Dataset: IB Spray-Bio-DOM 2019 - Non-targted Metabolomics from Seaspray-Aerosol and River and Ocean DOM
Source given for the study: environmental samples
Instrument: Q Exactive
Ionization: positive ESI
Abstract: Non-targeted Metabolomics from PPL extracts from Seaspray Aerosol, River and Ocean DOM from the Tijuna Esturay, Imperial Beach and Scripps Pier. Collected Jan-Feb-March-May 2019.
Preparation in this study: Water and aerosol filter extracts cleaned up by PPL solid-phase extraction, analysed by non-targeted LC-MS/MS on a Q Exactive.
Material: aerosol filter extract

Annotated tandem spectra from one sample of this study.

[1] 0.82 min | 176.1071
BIG PEAKS [> 30 %]: 176.1069 [C11H14NO+ (precursor)]. MID-SIZE PEAKS [10–30 %]: 134.0965 [C9H12N+ (loss of C2H2O)]. SMALL PEAKS [≤ 10 %]: 84.9598, 120.0809 [C8H10N+ (loss of C3H4O)], 122.0193, 125.0027, 130.0168, 153.0141, 158.0965 [C11H12N+ (loss of H2O)], 161.0471.
Annotation: Ion formula C11H14NO+; adduct and structure open. (p = 1.00)

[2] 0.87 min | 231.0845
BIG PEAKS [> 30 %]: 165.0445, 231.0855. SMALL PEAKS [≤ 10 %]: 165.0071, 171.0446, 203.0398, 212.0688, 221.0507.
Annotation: No annotation.

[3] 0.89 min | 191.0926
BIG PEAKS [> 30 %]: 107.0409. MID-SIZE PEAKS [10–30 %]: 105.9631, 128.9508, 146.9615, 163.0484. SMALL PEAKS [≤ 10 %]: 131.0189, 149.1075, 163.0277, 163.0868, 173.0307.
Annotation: No annotation.

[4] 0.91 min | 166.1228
BIG PEAKS [> 30 %]: 148.1120 [C10H14N+ (loss of H2O)]. MID-SIZE PEAKS [10–30 %]: 166.1226 [C10H16NO+ (precursor)]. SMALL PEAKS [≤ 10 %]: 105.0699, 133.0886.
Annotation: Ion formula C10H16NO+; adduct and structure open. (p = 1.00)

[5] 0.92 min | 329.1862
BIG PEAKS [> 30 %]: 163.1231 [C10H15N2+], 167.0704 [C9H11O3+]. MID-SIZE PEAKS [10–30 %]: 135.0441 [C8H7O2+]. SMALL PEAKS [≤ 10 %]: 80.0497, 84.0810 [C5H10N+], 106.0652, 107.0492 [C7H7O+], 149.0600 [C9H9O2+].
Annotation: Ion C19H25N2O3+, likely [M+H]+ of C19H24N2O3; structure open. (p = 0.75)

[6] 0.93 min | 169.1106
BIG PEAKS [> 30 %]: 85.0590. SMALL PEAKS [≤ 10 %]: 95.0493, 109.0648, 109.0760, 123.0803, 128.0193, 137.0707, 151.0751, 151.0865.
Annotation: No annotation.

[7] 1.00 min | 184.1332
BIG PEAKS [> 30 %]: 108.0808 [C7H10N+ (loss of C3H8O2)], 126.0914 [C7H12NO+ (loss of C3H6O)], 184.1329 [C10H18NO2+ (precursor)]. MID-SIZE PEAKS [10–30 %]: 115.0390, 143.0340, 152.1071 [C9H14NO+ (loss of CH4O)], 166.0859, 166.1226 [C10H16NO+ (loss of H2O)]. SMALL PEAKS [≤ 10 %]: 124.1121 [C8H14N+ (loss of C2H4O2)], 127.0754 [C7H11O2+ (loss of C3H7N)].
Annotation: Ion formula C10H18NO2+; adduct and structure open. (p = 1.00)

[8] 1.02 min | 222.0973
BIG PEAKS [> 30 %]: 143.0340 [C6H7O4+ (loss of C2H9NO2)], 205.0708 [C8H13O6+ (loss of NH3)]. MID-SIZE PEAKS [10–30 %]: 97.0285 [C5H5O2+], 115.0390 [C5H7O3+], 159.0653 [C7H11O4+ (loss of CH5NO2)], 187.0602 [C8H11O5+ (loss of H2O + NH3)]. SMALL PEAKS [≤ 10 %]: 87.0441, 113.0597, 146.1176, 161.0446 [C6H9O5+ (loss of C2H7NO)].
Annotation: Ion C8H16NO6+, likely [M+NH4]+ of C8H12O6; structure open. (p = 0.99)

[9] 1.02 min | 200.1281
BIG PEAKS [> 30 %]: 86.0965 [C5H12N+], 182.1174 [C10H16NO2+ (loss of H2O)], 200.1282 [C10H18NO3+ (precursor)]. MID-SIZE PEAKS [10–30 %]: 122.0965 [C8H12N+ (loss of C2H6O3)], 128.9508, 146.9614, 168.1020 [C9H14NO2+ (loss of CH4O)]. SMALL PEAKS [≤ 10 %]: 97.0285 [C5H5O2+], 140.0706 [C7H10NO2+ (loss of C3H8O)], 158.9617.
Annotation: Ion formula C10H18NO3+; adduct and structure open. (p = 0.99).
Structure candidates for C10H17NO3 [M+H]+, most likely first: Tussilagine, COC(=O)C1C2CCCN2CC1(C)O: 0.09; COC(=O)C1C(O)CN2CCCC12C: 0.03; Eprenetapopt, COCC1(CO)C(=O)C2CCN1CC2: 0.03; something else: 0.85

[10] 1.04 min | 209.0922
BIG PEAKS [> 30 %]: 141.0911 [C8H13O2+ (loss of C2N2O)], 181.0973 [C9H13N2O2+ (loss of CO)], 209.0927 [C10H13N2O3+ (precursor)]. MID-SIZE PEAKS [10–30 %]: 83.0494 [C5H7O+], 84.0446 [C4H6NO+], 87.0442 [C4H7O2+], 99.0441 [C5H7O2+], 99.0805 [C6H11O+], 103.0391 [C4H7O3+], 164.0707 [C9H10NO2+ (loss of CH3NO)].
Annotation: Ion formula C10H13N2O3+; adduct and structure open. (p = 0.99)

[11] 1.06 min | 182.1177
BIG PEAKS [> 30 %]: 136.0757 [C8H10NO+ (loss of C2H6O)], 164.0705, 164.1069 [C10H14NO+ (loss of H2O)], 182.1168 [C10H16NO2+ (precursor)]. MID-SIZE PEAKS [10–30 %]: 103.0390, 123.0441 [C7H7O2+ (loss of C3H9N)], 150.0914 [C9H12NO+ (loss of CH4O)], 165.0546. SMALL PEAKS [≤ 10 %]: 110.0601 [C6H8NO+ (loss of C4H8O)], 119.0492 [C8H7O+ (loss of C2H9NO)].
Annotation: Ion formula C10H16NO2+; adduct and structure open. (p = 0.99)

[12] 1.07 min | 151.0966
BIG PEAKS [> 30 %]: 89.0598 [C4H9O2+ (loss of C2H6O2)]. SMALL PEAKS [≤ 10 %]: 107.0703, 151.0968 [C6H15O4+ (precursor)].
Annotation: Ion formula C6H15O4+; adduct and structure open. Likely class: Organooxygen compounds. (p = 1.00)

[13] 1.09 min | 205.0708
BIG PEAKS [> 30 %]: 81.0337 [C5H5O+], 85.0286 [C4H5O2+], 97.0285 [C5H5O2+], 99.0441 [C5H7O2+], 109.0285 [C6H5O2+ (loss of C2H8O4)], 115.0391 [C5H7O3+ (loss of C3H6O3)], 127.0390 [C6H7O3+ (loss of C2H6O3)], 143.0340 [C6H7O4+ (loss of C2H6O2)]. MID-SIZE PEAKS [10–30 %]: 145.0496 [C6H9O4+ (loss of C2H4O2)], 187.0607.
Annotation: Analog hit: 1,6-anhydro-b-glucose | OC1C2COC(O2)C(O)C1O | [M+H]+ | delta +42.0106 | +C2H2O. Formula C8H12O6, [M+H]+. The formula is firmer than the structure.

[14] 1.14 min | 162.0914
BIG PEAKS [> 30 %]: 162.0913 [C10H12NO+ (precursor)]. MID-SIZE PEAKS [10–30 %]: 120.0809 [C8H10N+ (loss of C2H2O)]. SMALL PEAKS [≤ 10 %]: 84.9598, 98.0965, 134.0601 [C8H8NO+ (loss of C2H4)], 134.0713, 134.0964 [C9H12N+ (loss of CO)], 144.0809 [C10H10N+ (loss of H2O)], 144.1020, 147.0792.
Annotation: Ion formula C10H12NO+; adduct and structure open. (p = 0.99)

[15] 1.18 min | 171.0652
BIG PEAKS [> 30 %]: 83.0493 [C5H7O+ (loss of C3H4O3)], 97.0648 [C6H9O+ (loss of C2H2O3)], 111.0441 [C6H7O2+ (loss of C2H4O2)], 125.0598 [C7H9O2+ (loss of CH2O2)], 153.0547 [C8H9O3+ (loss of H2O)], 171.0655 [C8H11O4+ (precursor)]. MID-SIZE PEAKS [10–30 %]: 95.0492 [C6H7O+ (loss of C2H4O3)], 109.0649 [C7H9O+ (loss of CH2O3)], 135.0441 [C8H7O2+ (loss of 2 H2O)], 148.0185.
Annotation: Ion formula C8H11O4+; adduct and structure open. (p = 1.00)

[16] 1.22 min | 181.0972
BIG PEAKS [> 30 %]: 181.0973 [C9H13N2O2+ (precursor)]. MID-SIZE PEAKS [10–30 %]: 93.0700 [C7H9+ (loss of C2H4N2O2)], 107.0857 [C8H11+ (loss of CH2N2O2)], 121.0758 [C7H9N2+ (loss of C2H4O2)], 123.0914 [C7H11N2+ (loss of C2H2O2)], 135.0801, 135.0914 [C8H11N2+ (loss of CH2O2)], 149.0709 [C8H9N2O+ (loss of CH4O)], 163.0743, 163.0866 [C9H11N2O+ (loss of H2O)].
Annotation: Ion formula C9H13N2O2+; adduct and structure open. (p = 0.93)

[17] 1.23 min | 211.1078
BIG PEAKS [> 30 %]: 211.1085 [C10H15N2O3+ (precursor)]. MID-SIZE PEAKS [10–30 %]: 165.1024 [C9H13N2O+ (loss of CH2O2)], 193.0985. SMALL PEAKS [≤ 10 %]: 86.0602 [C4H8NO+], 114.0551 [C5H8NO2+ (loss of C5H7NO)], 137.0601 [C8H9O2+ (loss of C2H6N2O)], 151.0871 [C8H11N2O+ (loss of C2H4O2)], 165.0548 [C9H9O3+ (loss of CH6N2)], 193.0477, 193.1350.
Annotation: Ion formula C10H15N2O3+; adduct and structure open. (p = 0.99)

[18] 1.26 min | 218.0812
BIG PEAKS [> 30 %]: 96.0445 [C5H6NO+], 123.0441 [C7H7O2+ (loss of C5H5NO)]. MID-SIZE PEAKS [10–30 %]: 218.0815 [C12H12NO3+ (precursor)]. SMALL PEAKS [≤ 10 %]: 137.1200, 138.0551, 142.1228, 155.0706, 183.0655, 195.0248, 201.0764.
Annotation: Ion formula C12H12NO3+; adduct and structure open. (p = 1.00)

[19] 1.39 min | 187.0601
BIG PEAKS [> 30 %]: 81.0337 [C5H5O+], 95.0492 [C6H7O+ (loss of C2H4O4)], 99.0441 [C5H7O2+ (loss of C3H4O3)], 113.0598 [C6H9O2+ (loss of C2H2O3)], 123.0442 [C7H7O2+ (loss of CH2O2 + H2O)], 127.0391 [C6H7O3+ (loss of C2H4O2)], 141.0547 [C7H9O3+ (loss of CH2O2)], 169.0496 [C8H9O4+ (loss of H2O)], 187.0608 [C8H11O5+ (precursor)]. MID-SIZE PEAKS [10–30 %]: 85.0286 [C4H5O2+].
Annotation: Ion formula C8H11O5+; adduct and structure open. (p = 0.99)

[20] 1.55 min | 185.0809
BIG PEAKS [> 30 %]: 84.9598, 93.0700 [C7H9+ (loss of C2H4O4)], 95.0492 [C6H7O+ (loss of C3H6O3)], 97.0649 [C6H9O+ (loss of C3H4O3)], 111.0442 [C6H7O2+ (loss of C3H6O2)], 121.0649 [C8H9O+ (loss of CH2O2 + H2O)], 125.0598 [C7H9O2+ (loss of C2H4O2)], 139.0755 [C8H11O2+ (loss of CH2O2)], 167.0703 [C9H11O3+ (loss of H2O)], 185.0813 [C9H13O4+ (precursor)].
Annotation: Ion C9H13O4+, likely [M+H]+ of C9H12O4; structure open. (p = 0.79)

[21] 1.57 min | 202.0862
BIG PEAKS [> 30 %]: 96.0444 [C5H6NO+], 107.0492 [C7H7O+ (loss of C5H5NO)], 202.0859 [C12H12NO2+ (precursor)]. SMALL PEAKS [≤ 10 %]: 84.0446 [C4H6NO+], 130.0653 [C9H8N+ (loss of C3H4O2)], 139.0753, 144.0809 [C10H10N+ (loss of C2H2O2)], 167.0704, 184.0966, 185.0813.
Annotation: Ion formula C12H12NO2+; adduct and structure open. (p = 0.98)

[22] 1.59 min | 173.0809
BIG PEAKS [> 30 %]: 81.0701 [C6H9+ (loss of C2H4O4)], 95.0492 [C6H7O+ (loss of C2H6O3)], 99.0441 [C5H7O2+ (loss of C3H6O2)], 100.0757, 109.0648 [C7H9O+ (loss of CH2O2 + H2O)], 114.0914, 122.0193, 127.0754 [C7H11O2+ (loss of CH2O2)], 137.0598 [C8H9O2+ (loss of 2 H2O)], 150.0143.
Annotation: Ion formula C8H13O4+; adduct and structure open. (p = 1.00)

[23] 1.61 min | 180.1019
BIG PEAKS [> 30 %]: 180.1018 [C10H14NO2+ (precursor)]. MID-SIZE PEAKS [10–30 %]: 120.0809 [C8H10N+ (loss of C2H4O2)], 134.0601 [C8H8NO+ (loss of C2H6O)], 162.0914 [C10H12NO+ (loss of H2O)]. SMALL PEAKS [≤ 10 %]: 122.0965 [C8H12N+ (loss of C2H2O2)], 134.0964 [C9H12N+ (loss of CH2O2)], 138.0914 [C8H12NO+ (loss of C2H2O)], 148.0759 [C9H10NO+ (loss of CH4O)], 162.0549, 162.1277.
Annotation: Ion C10H14NO2+, likely [M+H]+ of C10H13NO2; structure open. (p = 0.85)

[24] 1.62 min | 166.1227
BIG PEAKS [> 30 %]: 148.1117 [C10H14N+ (loss of H2O)]. MID-SIZE PEAKS [10–30 %]: 120.0806 [C8H10N+ (loss of C2H6O)], 166.1223 [C10H16NO+ (precursor)]. SMALL PEAKS [≤ 10 %]: 133.0883.
Annotation: Ion formula C10H16NO+; adduct and structure open. (p = 1.00)

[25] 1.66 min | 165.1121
BIG PEAKS [> 30 %]: 89.0598 [C4H9O2+ (loss of C3H8O2)], 103.0754 [C5H11O2+ (loss of C2H6O2)], 165.1122 [C7H17O4+ (precursor)]. SMALL PEAKS [≤ 10 %]: 91.0543, 92.0576, 119.0856, 120.0525, 123.0805, 133.0858 [C6H13O3+ (loss of CH4O)], 137.0234.
Annotation: Ion C7H17O4+, likely [M+H]+ of C7H16O4; structure open. (p = 0.97).
Structure candidates for C7H16O4 [M+H]+, most likely first: Triethylene glycol monomethyl ether, COCCOCCOCCO: 0.10; something else: 0.90

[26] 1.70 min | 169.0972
BIG PEAKS [> 30 %]: 169.0973 [C8H13N2O2+ (precursor)]. MID-SIZE PEAKS [10–30 %]: 109.0648 [C7H9O+ (loss of CH4N2O)]. SMALL PEAKS [≤ 10 %]: 95.0492 [C6H7O+ (loss of C2H6N2O)], 95.0856 [C7H11+ (loss of CH2N2O2)], 98.0601 [C5H8NO+ (loss of C3H5NO)], 109.0761 [C6H9N2+ (loss of C2H4O2)], 123.0441 [C7H7O2+ (loss of CH6N2)], 123.0805, 141.1023 [C7H13N2O+ (loss of CO)], 151.0754.
Annotation: Ion formula C8H13N2O2+; adduct and structure open. (p = 0.99)

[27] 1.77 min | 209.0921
BIG PEAKS [> 30 %]: 181.0973 [C9H13N2O2+ (loss of CO)], 209.0929 [C10H13N2O3+ (precursor)]. MID-SIZE PEAKS [10–30 %]: 84.0445 [C4H6NO+], 87.0442 [C4H7O2+], 103.0390 [C4H7O3+]. SMALL PEAKS [≤ 10 %]: 89.0598 [C4H9O2+], 103.0754, 163.0973.
Annotation: Ion formula C10H13N2O3+; adduct and structure open. Likely class: Carboxylic acids and derivatives. (p = 0.99)

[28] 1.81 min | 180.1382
BIG PEAKS [> 30 %]: 120.0809 [C8H10N+ (loss of C3H8O)], 180.1379 [C11H18NO+ (precursor)]. MID-SIZE PEAKS [10–30 %]: 134.0601, 138.0914 [C8H12NO+ (loss of C3H6)], 162.0549, 162.0913, 162.1278 [C11H16N+ (loss of H2O)]. SMALL PEAKS [≤ 10 %]: 122.0965 [C8H12N+ (loss of C3H6O)], 134.0965 [C9H12N+ (loss of C2H6O)], 148.0758.
Annotation: Ion formula C11H18NO+; adduct and structure open. (p = 0.99)

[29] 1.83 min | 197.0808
BIG PEAKS [> 30 %]: 89.0598 [C4H9O2+], 109.0649 [C7H9O+ (loss of C3H4O3)], 123.0806 [C8H11O+ (loss of C2H2O3)], 137.0599 [C8H9O2+ (loss of C2H4O2)], 151.0756 [C9H11O2+ (loss of CH2O2)], 179.0689, 179.1183. MID-SIZE PEAKS [10–30 %]: 91.0637, 95.0492 [C6H7O+], 105.0699 [C8H9+ (loss of C2H4O4)].
Annotation: Ion formula C10H13O4+; adduct and structure open. (p = 1.00)

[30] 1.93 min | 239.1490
BIG PEAKS [> 30 %]: 89.0598 [C4H9O2+], 133.0860 [C6H13O3+]. MID-SIZE PEAKS [10–30 %]: 239.1498 [C10H23O6+ (precursor)]. SMALL PEAKS [≤ 10 %]: 151.0967, 177.1124 [C8H17O4+ (loss of C2H6O2)].
Annotation: Ion formula C10H23O6+; adduct and structure open. Likely class: Organooxygen compounds. May be an in-source fragment. (p = 1.00)

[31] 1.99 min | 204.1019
BIG PEAKS [> 30 %]: 204.1009 [C12H14NO2+ (precursor)]. MID-SIZE PEAKS [10–30 %]: 118.0652 [C8H8N+ (loss of C4H6O2)], 186.0907 [C12H12NO+ (loss of H2O)]. SMALL PEAKS [≤ 10 %]: 114.0914, 141.0910, 144.0809 [C10H10N+ (loss of C2H4O2)], 151.0755 [C9H11O2+ (loss of C3H3N)], 169.0860, 172.0757 [C11H10NO+ (loss of CH4O)], 187.0974.
Annotation: Ion formula C12H14NO2+; adduct and structure open. (p = 1.00)

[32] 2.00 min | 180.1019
BIG PEAKS [> 30 %]: 120.0808 [C8H10N+ (loss of C2H4O2)], 180.1019 [C10H14NO2+ (precursor)]. SMALL PEAKS [≤ 10 %]: 121.0886, 122.0964 [C8H12N+ (loss of C2H2O2)], 134.0600 [C8H8NO+ (loss of C2H6O)], 138.0914 [C8H12NO+ (loss of C2H2O)], 148.1121, 162.0549, 162.0912, 162.1277.
Annotation: Ion C10H14NO2+, likely [M+H]+ of C10H13NO2; structure open. (p = 0.86)

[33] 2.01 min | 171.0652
BIG PEAKS [> 30 %]: 97.0648 [C6H9O+ (loss of C2H2O3)], 111.0441 [C6H7O2+ (loss of C2H4O2)], 125.0598 [C7H9O2+ (loss of CH2O2)], 153.0547 [C8H9O3+ (loss of H2O)]. MID-SIZE PEAKS [10–30 %]: 79.0544 [C6H7+ (loss of C2H4O4)], 83.0493 [C5H7O+ (loss of C3H4O3)], 107.0492 [C7H7O+ (loss of CH2O2 + H2O)], 135.0441 [C8H7O2+ (loss of 2 H2O)], 143.0706 [C7H11O3+ (loss of CO)], 171.0652 [C8H11O4+ (precursor)].
Annotation: Ion formula C8H11O4+; adduct and structure open. (p = 1.00)

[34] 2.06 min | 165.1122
BIG PEAKS [> 30 %]: 89.0598 [C4H9O2+ (loss of C3H8O2)], 103.0754 [C5H11O2+ (loss of C2H6O2)]. SMALL PEAKS [≤ 10 %]: 133.0860 [C6H13O3+ (loss of CH4O)], 137.0234, 165.1118 [C7H17O4+ (precursor)].
Annotation: Ion formula C7H17O4+; adduct and structure open. (p = 1.00)

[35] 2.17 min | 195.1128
BIG PEAKS [> 30 %]: 195.1127 [C10H15N2O2+ (precursor)]. MID-SIZE PEAKS [10–30 %]: 98.0601 [C5H8NO+ (loss of C5H7NO)]. SMALL PEAKS [≤ 10 %]: 89.0598, 97.0050, 121.0648 [C8H9O+ (loss of C2H6N2O)], 133.0858, 135.0915 [C8H11N2+ (loss of C2H4O2)], 149.0600 [C9H9O2+ (loss of CH6N2)], 167.0702, 177.0183.
Annotation: Ion formula C10H15N2O2+; adduct and structure open. (p = 0.98)

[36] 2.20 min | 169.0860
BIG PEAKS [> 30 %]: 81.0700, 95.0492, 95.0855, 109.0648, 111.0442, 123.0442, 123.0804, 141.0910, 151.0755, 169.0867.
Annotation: No confident match or formula.

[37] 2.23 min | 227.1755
BIG PEAKS [> 30 %]: 227.1755 [C12H23N2O2+ (precursor)]. MID-SIZE PEAKS [10–30 %]: 96.0808 [C6H10N+], 114.0914 [C6H12NO+], 209.1650 [C12H21N2O+ (loss of H2O)]. SMALL PEAKS [≤ 10 %]: 79.0544 [C6H7+], 113.1073 [C6H13N2+], 163.0751, 167.0701, 181.0856, 209.0784.
Annotation: Ion formula C12H23N2O2+; adduct and structure open. (p = 1.00)

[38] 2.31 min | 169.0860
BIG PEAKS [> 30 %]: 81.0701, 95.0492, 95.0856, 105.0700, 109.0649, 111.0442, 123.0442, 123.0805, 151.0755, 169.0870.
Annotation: No annotation.
